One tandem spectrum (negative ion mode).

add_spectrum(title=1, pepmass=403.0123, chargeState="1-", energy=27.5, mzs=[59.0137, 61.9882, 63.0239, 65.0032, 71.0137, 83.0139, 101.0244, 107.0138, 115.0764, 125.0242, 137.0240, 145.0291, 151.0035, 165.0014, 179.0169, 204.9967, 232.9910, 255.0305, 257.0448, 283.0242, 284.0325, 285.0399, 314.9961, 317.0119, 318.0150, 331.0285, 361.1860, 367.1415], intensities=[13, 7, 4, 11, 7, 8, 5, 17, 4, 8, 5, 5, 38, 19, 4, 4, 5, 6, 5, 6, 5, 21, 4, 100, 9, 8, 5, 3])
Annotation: C18H11O9S-; most likely C18H12O9S as [M-H]-. No structure assigned. Estimated probability 0.96.
Annotated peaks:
- m/z 59.0137 C2H3O2-
- m/z 65.0032 C4HO-
- m/z 71.0137 C3H3O2-
- m/z 83.0139 C4H3O2-
- m/z 125.0242 C6H5O3-
- m/z 137.0240 C7H5O3-
- m/z 145.0291 C9H5O2-
- m/z 165.0014 C8H5O2S-
- m/z 285.0399 C15H9O6-
- m/z 317.0119 C15H9O6S- (C3H2O3 lost)
- m/z 331.0285 C16H11O6S- (C2O3 lost)

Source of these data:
Study organism: Salix chienii
Instrument: Q Exactive
Data set: Reference metabolome of Salix chienii, several tissues, redundant spectra removed
